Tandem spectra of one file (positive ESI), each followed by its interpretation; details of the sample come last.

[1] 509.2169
major, over 10%	411.2507 [C24H36NaO4+ (H2O4S lost)],412.2538,429.2610 [C24H38NaO5+ (SO3 lost)],430.2641
Assignment: Ion C24H38NaO8S+, likely [M+Na]+ of C24H38O8S; structure open. Class: Steroids and steroid derivatives. Confidence 0.99. Retention 3.6 min.
Chance of each structure for C24H38O8S [M+Na]+: CC(CCC(=O)O)C1CCC2C3C(O)CC4CC(OS(=O)(=O)O)CCC4(C)C3CC(=O)C12C (in silico): 0.13; CC(CCC(=O)O)C1CCC2C3C(OS(=O)(=O)O)CC4CC(=O)CCC4(C)C3CC(O)C12C: 0.13; CC(CCC(=O)O)C1CCC2C3C(=O)CC4CC(O)CCC4(C)C3CC(OS(=O)(=O)O)C12C (in silico): 0.03; other: 0.71

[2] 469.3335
major, over 10%	81.0702 [C6H9+],83.0493 [C5H7O+],93.0700 [C7H9+],95.0856 [C7H11+],105.0702 [C8H9+],107.0856 [C8H11+],109.1012 [C8H13+],119.0857 [C9H11+],121.1011 [C9H13+],133.1013 [C10H13+],135.1168 [C10H15+],139.0501,145.1013 [C11H13+],147.1167 [C11H15+],149.1324 [C11H17+],157.1015 [C12H13+],159.1173 [C12H15+],161.1325 [C12H17+],171.1167 [C13H15+],173.1329 [C13H17+],175.1485 [C13H19+],187.1487 [C14H19+],189.1634 [C14H21+],199.1481 [C15H19+],201.1635 [C15H21+],213.1636 [C16H21+],231.1747 [C16H23O+],469.3277 [C30H45O4+ precursor]
Assignment: The ion is C30H45O4+. Confidence 1.00. Retention 3.7 min.

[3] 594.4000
major, over 10%	119.0859 [C9H11+],122.0712,126.0218,159.1171 [C12H15+],161.1322 [C12H17+],173.1325 [C13H17+],175.1483 [C13H19+],177.1640 [C13H21+],180.1019 [C10H14NO2+],185.1323 [C14H17+],187.1482 [C14H19+],189.1639 [C14H21+],199.1481 [C15H19+],201.1640 [C15H21+],203.1433 [C14H19O+],205.1588 [C14H21O+],207.1742 [C14H23O+],215.1433 [C15H19O+],217.1590 [C15H21O+],301.1537 [C14H23NO6+•],303.1694,344.1738,409.3108,421.3102,439.3210,457.3310 [C29H45O4+],485.3270 [C30H45O5+],541.3515 [C33H49O6+ (2 H2O + NH3 lost)]
Assignment: The ion is C33H56NO8+. Confidence 0.97. Retention 3.7 min.

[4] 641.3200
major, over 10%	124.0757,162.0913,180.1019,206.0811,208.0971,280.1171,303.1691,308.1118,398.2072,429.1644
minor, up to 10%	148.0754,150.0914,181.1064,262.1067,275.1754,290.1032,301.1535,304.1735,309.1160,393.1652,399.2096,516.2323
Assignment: Unassigned. Retention 3.8 min.

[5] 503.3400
major, over 10%	81.0701 [C6H9+],95.0856 [C7H11+],107.0856 [C8H11+],109.1013 [C8H13+],119.0857 [C9H11+],121.1013 [C9H13+],131.0855 [C10H11+],133.1010 [C10H13+],135.1168 [C10H15+],145.1013 [C11H13+],147.1167 [C11H15+],148.0038,159.1170 [C12H15+],161.1322 [C12H17+],163.1485 [C12H19+],173.1328 [C13H17+],175.1479 [C13H19+],177.1638 [C13H21+],185.1327 [C14H17+],187.1480 [C14H19+],189.1637 [C14H21+],199.1482 [C15H19+],201.1639 [C15H21+],205.1587,409.3104,421.3117 [C29H41O2+ (CH6O4 lost)],439.3206 [C29H43O3+ (CH2O2 + H2O lost)],467.3159 [C30H43O4+ (2 H2O lost)]
Assignment: Level 3: C30H46O6 | [M+H]+ | ilexgeninA or isomer | CC1CCC2(C(=O)O)CCC3(C)C(=CCC4C5(C)CCC(O)C(C)(C(=O)O)C5CCC43C)C2C1(C)O. (Lipids and lipid-like molecules / Prenol lipids). Retention 3.8 min.

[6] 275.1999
major, over 10%	67.0546 [C5H7+],69.0702 [C5H9+],81.0699 [C6H9+],91.0542 [C7H7+],93.0700 [C7H9+],95.0855 [C7H11+],105.0699 [C8H9+],107.0856 [C8H11+],119.0855 [C9H11+],133.1011 [C10H13+],145.1010 [C11H13+],147.1168 [C11H15+],159.1173 [C12H15+],161.1325 [C12H17+],173.1323 [C13H17+],275.2000 [C18H27O2+ precursor]
minor, up to 10%	55.0548 [C4H7+],79.0543 [C6H7+],83.0855 [C6H11+],84.9598,117.0695 [C9H9+],121.1011 [C9H13+],131.0855 [C10H11+],135.1168 [C10H15+],148.1207,232.9278,239.1787 [C18H23+ (2 H2O lost)],257.1903 [C18H25O+ (H2O lost)]
Assignment: The ion is C18H27O2+. Class: Fatty Acyls. Confidence 1.00. Retention 3.8 min.

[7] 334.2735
major, over 10%	58.0656 [C3H8N+],91.0543 [C7H7+],242.2115 [C14H28NO2+ (C7H8 lost)],334.2737 [C21H36NO2+ precursor]
minor, up to 10%	92.0576,243.2145
Assignment: Ion C21H36NO2+, likely [M]+ of C21H36NO2; structure open. Class: Benzene and substituted derivatives. Confidence 0.98. Retention 3.8 min.
Chance of each structure for C21H36NO2 [M]+: C[N+](C)(CCCCCCCCCCCC(=O)O)Cc1ccccc1 (in silico): 0.20; other: 0.80

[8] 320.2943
major, over 10%	58.0656 [C3H8N+],91.0543 [C7H7+],228.2322 [C14H30NO+ (C7H8 lost)],320.2945 [C21H38NO+ precursor]
minor, up to 10%	92.0577,124.0758 [C7H10NO+],229.2357
Assignment: Ion C21H38NO+, likely [M]+ of C21H38NO; structure open. Class: Benzene and substituted derivatives. Confidence 0.95. Retention 3.8 min.
Chance of each structure for C21H38NO [M]+: benzyl-(12-hydroxydodecyl)-dimethylazanium, C[N+](C)(CCCCCCCCCCCCO)Cc1ccccc1: 0.48; benzyl-(2-hydroxydodecyl)-dimethylazanium, CCCCCCCCCCC(O)C[N+](C)(C)Cc1ccccc1: 0.12; benzyl-(11-hydroxydodecyl)-dimethylazanium, CC(O)CCCCCCCCCC[N+](C)(C)Cc1ccccc1: 0.10; other: 0.30

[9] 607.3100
major, over 10%	148.0756 [C9H10NO+],166.0863 [C9H12NO2+],180.1018 [C10H14NO2+],287.1379 [C16H19N2O3+],291.1699 [C16H23N2O3+],303.1691 [C17H23N2O3+],305.1491 [C16H21N2O4+]
minor, up to 10%	124.0757 [C7H10NO+],126.0218,167.0900,181.1059,273.1602 [C16H21N2O2+],292.1732,304.1706
Assignment: The ion is C33H43N4O7+. Class: Tetrapyrroles and derivatives. Confidence 0.97. Retention 3.8 min.

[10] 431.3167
major, over 10%	81.0701 [C6H9+],95.0855 [C7H11+],107.0856 [C8H11+],145.1012 [C11H13+],159.1168 [C12H15+],213.1637 [C16H21+],227.1797 [C17H23+],241.1950 [C18H25+],255.2104 [C19H27+],413.3050 [C27H41O3+ (H2O lost)],414.3083,431.3175 [C27H43O4+ precursor]
minor, up to 10%	93.0700 [C7H9+],105.0699 [C8H9+],109.1012 [C8H13+],119.0856 [C9H11+],121.1011 [C9H13+],131.0855 [C10H11+],133.1011 [C10H13+],135.1167 [C10H15+],147.1167 [C11H15+],161.1326 [C12H17+],171.1167 [C13H15+],173.1324 [C13H17+],185.1324 [C14H17+],187.1480 [C14H19+],199.1479 [C15H19+],395.2947 [C27H39O2+ (2 H2O lost)]
Assignment: The ion is C27H43O4+. Class: Steroids and steroid derivatives. Confidence 1.00. Retention 3.8 min.

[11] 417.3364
major, over 10%	81.0701 [C6H9+],93.0700 [C7H9+],95.0855 [C7H11+],105.0700 [C8H9+],107.0856 [C8H11+],109.1012 [C8H13+],119.0855 [C9H11+],121.1013 [C9H13+],133.1011 [C10H13+],135.1165 [C10H15+],145.1012 [C11H13+],147.1167 [C11H15+],159.1169 [C12H15+],161.1327 [C12H17+],173.1326 [C13H17+],199.1481 [C15H19+],201.1641 [C15H21+],213.1641 [C16H21+],215.1794 [C16H23+],227.1797 [C17H23+],241.1954 [C18H25+],253.1947,255.2103 [C19H27+],381.3154 [C27H41O+ (2 H2O lost)],382.3192,399.3258 [C27H43O2+ (H2O lost)],400.3290,417.3365 [C27H45O3+ precursor]
Assignment: The ion is C27H45O3+. Class: Steroids and steroid derivatives. Confidence 1.00. Retention 3.8 min.

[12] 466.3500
major, over 10%	145.1014 [C11H13+],159.1168 [C12H15+],413.3049 [C27H41O3+ (2 H2O + NH3 lost)],414.3084,431.3157 [C27H43O4+ (H2O + NH3 lost)],432.3187
minor, up to 10%	81.0701 [C6H9+],93.0698 [C7H9+],95.0856 [C7H11+],105.0699 [C8H9+],107.0857 [C8H11+],109.1012 [C8H13+],119.0856 [C9H11+],121.1014 [C9H13+],126.0220,133.1010 [C10H13+],135.1167 [C10H15+],147.1168 [C11H15+],161.1324 [C12H17+],173.1325 [C13H17+],199.1474 [C15H19+],201.1631 [C15H21+],213.1640 [C16H21+],215.1794 [C16H23+],227.1802 [C17H23+],241.1954 [C18H25+],255.2103 [C19H27+],395.2940 [C27H39O2+ (H9NO3 lost)]
Assignment: Ion C27H48NO5+, likely [M+NH4]+ of C27H44O5; structure open. Class: Steroids and steroid derivatives. Confidence 0.97. Retention 3.8 min.
Chance of each structure for C27H44O5 [M+NH4]+: CC(=CCCC(C)C1CCC2C3C(O)CC4CC(O)CCC4(C)C3CC(O)C12C)C(=O)O: 0.12; CC(CCC(O)C(C)C(=O)O)C1CCC2C3C(O)C=C4CC(O)CCC4(C)C3CCC12C: 0.07; other: 0.81

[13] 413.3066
major, over 10%	81.0700 [C6H9+],93.0697 [C7H9+],95.0856 [C7H11+],105.0699 [C8H9+],107.0857 [C8H11+],109.1017 [C8H13+],119.0855 [C9H11+],121.1013 [C9H13+],123.0807 [C8H11O+],126.0220,131.0855 [C10H11+],133.1009 [C10H13+],145.1016 [C11H13+],147.1167 [C11H15+],148.0038,159.1170 [C12H15+],161.1323 [C12H17+],171.1168 [C13H15+],173.1324 [C13H17+],187.1485 [C14H19+],213.1640 [C16H21+],227.1785 [C17H23+],241.1958 [C18H25+],255.2102 [C19H27+],337.2533 [C24H33O+ (C3H8O2 lost)],355.2634 [C24H35O2+ (C3H6O lost)],395.2954 [C27H39O2+ (H2O lost)],413.3070 [C27H41O3+ precursor]
Assignment: The ion is C27H41O3+. Class: Steroids and steroid derivatives. Confidence 1.00. May be an in-source fragment of scan 10. Retention 3.8 min.

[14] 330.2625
major, over 10%	95.0856 [C7H11+],138.0913 [C8H12NO+],156.1019 [C8H14NO2+],174.1125 [C8H16NO3+],312.2526 [C18H34NO3+ (H2O lost)],330.2641 [C18H36NO4+ precursor]
minor, up to 10%	96.0888,172.1334 [C9H18NO2+],175.1163
Assignment: Tentative composition C18H36NO4+. Confidence 0.78. Retention 3.9 min.

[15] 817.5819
major, over 10%	159.1169 [C12H15+],161.1324 [C12H17+],337.2523 [C24H33O+],355.2633 [C24H35O2+],356.2665,373.2738 [C24H37O3+],374.2770
minor, up to 10%	81.0701 [C6H9+],121.1012 [C9H13+],133.1011 [C10H13+],135.1167 [C10H15+],145.1011 [C11H13+],147.1168 [C11H15+],173.1324 [C13H17+],199.1480 [C15H19+],213.1636 [C16H21+],319.2415 [C24H31+]
Assignment: The ion is C48H81O10+. Class: Steroids and steroid derivatives. Confidence 1.00. Retention 3.9 min.
Chance of each structure for C24H40O5 [2M+H]+: Muricholic acid, CC(CCC(=O)O)C1CCC2C3C(O)C(O)C4CC(O)CCC4(C)C3CCC12C: 0.30; other: 0.70

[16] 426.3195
major, over 10%	81.0701 [C6H9+],95.0856 [C7H11+],107.0856 [C8H11+],109.1012 [C8H13+],119.0855 [C9H11+],121.1012 [C9H13+],133.1012 [C10H13+],135.1169 [C10H15+],145.1012 [C11H13+],147.1168 [C11H15+],159.1169 [C12H15+],161.1326 [C12H17+],173.1325 [C13H17+],175.1481 [C13H19+],187.1483 [C14H19+],189.1638 [C14H21+],201.1641 [C15H21+],203.1796,205.1587,337.2523 [C24H33O+ (H11NO4 lost)],355.2632 [C24H35O2+ (H9NO3 lost)],356.2662,373.2738 [C24H37O3+ (2 H2O + NH3 lost)]
minor, up to 10%	105.0698 [C8H9+],149.1326 [C11H17+],163.1480,213.1638 [C16H21+],374.2773
Assignment: C24H40O5, [M+NH4]+: cholic acid or an isomer (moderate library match). CC(CCC(=O)O)C1CCC2C3C(O)CC4CC(O)CCC4(C)C3CC(O)C12C. Belongs to Steroids and steroid derivatives. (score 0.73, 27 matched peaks). Retention 3.9 min.

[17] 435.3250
major, over 10%	69.0703 [C5H9+],81.0701 [C6H9+],93.0699 [C7H9+],95.0856 [C7H11+],107.0855 [C8H11+],109.1012 [C8H13+],119.0856 [C9H11+],121.1012 [C9H13+],133.1011 [C10H13+],135.1168 [C10H15+],145.1012 [C11H13+],147.1168 [C11H15+],149.1326 [C11H17+],159.1169 [C12H15+],161.1325 [C12H17+],163.1482 [C12H19+],173.1326 [C13H17+],175.1481 [C13H19+],185.1325 [C14H17+],187.1483 [C14H19+],189.1637 [C14H21+],199.1480 [C15H19+],201.1638 [C15H21+],203.1796 [C15H23+],213.1638 [C16H21+],215.1794 [C16H23+],389.3204 [C29H41+ (CH2O2 lost)],435.3260 [C30H43O2+ precursor]
Assignment: The ion is C30H43O2+. Confidence 1.00. Retention 3.9 min.

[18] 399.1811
major, over 10%	109.1012 [C8H13+],195.0991 [C9H16NaO3+],196.1029,235.1304 [C12H20NaO3+],301.2133 [C18H30NaO2+ (H2O4S lost)],302.2162,317.2083 [C18H30NaO3+ (H2O3S lost)],319.2242 [C18H32NaO3+ (SO3 lost)],320.2274,335.2192 [C18H32NaO4+ (O2S lost)],399.1811 [C18H32NaO6S+ precursor]
minor, up to 10%	67.0545 [C5H7+],81.0702 [C6H9+],95.0855 [C7H11+],107.0857 [C8H11+],201.1254 [C12H18NaO+],281.0818 [C12H18NaO4S+],299.0916 [C12H20NaO5S+],318.2116,336.2223,381.3141
Assignment: Ion C18H32NaO6S+, likely [M+Na]+ of C18H32O6S; structure open. Confidence 0.95. Retention 3.9 min.

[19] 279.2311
major, over 10%	67.0546 [C5H7+],81.0701 [C6H9+],93.0699 [C7H9+],95.0855 [C7H11+],107.0857 [C8H11+],109.1012 [C8H13+],121.1011 [C9H13+],123.1167 [C9H15+],137.1323 [C10H17+],173.1324,279.2311 [C18H31O2+ precursor]
minor, up to 10%	57.0704 [C4H9+],68.0580,69.0701 [C5H9+],79.0543 [C6H7+],82.0733,83.0857 [C6H11+],96.0888,97.1012 [C7H13+],131.0854 [C10H11+],135.1170 [C10H15+],147.1168 [C11H15+],149.0232,149.1330 [C11H17+],151.1481 [C11H19+],159.1172,165.0912 [C10H13O2+]
Assignment: The ion is C18H31O2+. Class: Fatty Acyls. Confidence 1.00. Retention 3.9 min.

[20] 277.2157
major, over 10%	55.0547 [C4H7+],67.0545 [C5H7+],69.0703 [C5H9+],79.0545 [C6H7+],81.0701 [C6H9+],83.0857 [C6H11+],91.0543 [C7H7+],93.0700 [C7H9+],95.0857 [C7H11+],105.0700 [C8H9+],107.0856 [C8H11+],109.1013 [C8H13+],119.0857 [C9H11+],121.1011 [C9H13+],133.1010 [C10H13+],135.1169 [C10H15+],147.1170 [C11H15+],149.1325 [C11H17+],163.1484 [C12H19+],277.2156 [C18H29O2+ precursor]
minor, up to 10%	83.0498 [C5H7O+],97.1013 [C7H13+],123.1170 [C9H15+],136.1198,161.1324 [C12H17+],213.9232,215.1200,235.1701 [C15H23O2+ (C3H6 lost)]
Assignment: The ion is C18H29O2+. Class: Fatty Acyls. Confidence 1.00. Retention 4.0 min.

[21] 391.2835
major, over 10%	81.0700 [C6H9+],95.0855 [C7H11+],105.0698 [C8H9+],107.0854 [C8H11+],121.1011 [C9H13+],131.0855 [C10H11+],133.1011 [C10H13+],135.1167 [C10H15+],145.1012 [C11H13+],147.1167 [C11H15+],159.1169 [C12H15+],161.1325 [C12H17+],173.1325 [C13H17+],199.1479 [C15H19+],213.1637 [C16H21+],337.2521 [C24H33O+ (3 H2O lost)],355.2632 [C24H35O2+ (2 H2O lost)],356.2665,373.2737 [C24H37O3+ (H2O lost)],374.2771,391.2842 [C24H39O4+ precursor]
minor, up to 10%	93.0699 [C7H9+],109.1011 [C8H13+],119.0855 [C9H11+],160.1202,185.1324 [C14H17+],319.2417 [C24H31+ (H8O4 lost)],338.2554
Assignment: The ion is C24H39O4+. Class: Steroids and steroid derivatives. Confidence 1.00. Retention 4.0 min.

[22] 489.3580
major, over 10%	81.0700,95.0855,107.0856 [C8H11+],109.1012 [C8H13+],119.0856 [C9H11+],121.1011 [C9H13+],133.1011 [C10H13+],135.1167 [C10H15+],145.1013 [C11H13+],147.1168 [C11H15+],159.1169 [C12H15+],161.1326 [C12H17+],163.1481,173.1325 [C13H17+],175.1481 [C13H19+],177.1637 [C13H21+],187.1481 [C14H19+],189.1638 [C14H21+],201.1637 [C15H21+],203.1796,205.1588 [C14H21O+],206.1623,207.1743 [C14H23O+],219.1744 [C15H23O+],407.3311 [C29H43O+ (CH6O4 lost)],408.3339,425.3420 [C29H45O2+ (CH2O2 + H2O lost)],453.3373 [C30H45O3+ (2 H2O lost)]
Assignment: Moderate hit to euscaphic acid, CC1CCC2(C(=O)O)CCC3(C)C(=CCC4C5(C)CC(O)C(O)C(C)(C)C5CCC43C)C2C1(C)O; C30H48O5 as [M+H]+. The formula is firmer than the structure. Could also be arjunic acid (CC1(C)CCC2(C(=O)O)CCC3(C)C(=CCC4C5(C)CC(O)C(O)C(C)(C)C5CCC43C)C2C1O). Belongs to Prenol lipids. Retention 4.2 min.

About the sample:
Organism: Mus musculus
Mass spectrometer: Q Exactive
Preparation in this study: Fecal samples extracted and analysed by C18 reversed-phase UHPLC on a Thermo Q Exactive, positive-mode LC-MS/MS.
Latitude and longitude as deposited: 42.06 N, 87.67 W
Method: C18 RP UHPLC, Q Exactive, positive mode
Treatment: sleep disruption
Material: feces
Strain: C57BL/6N
Medium: high-fat diet
Time: day 4 of sleep disruption
Dataset: ONR MouseStudy
Repository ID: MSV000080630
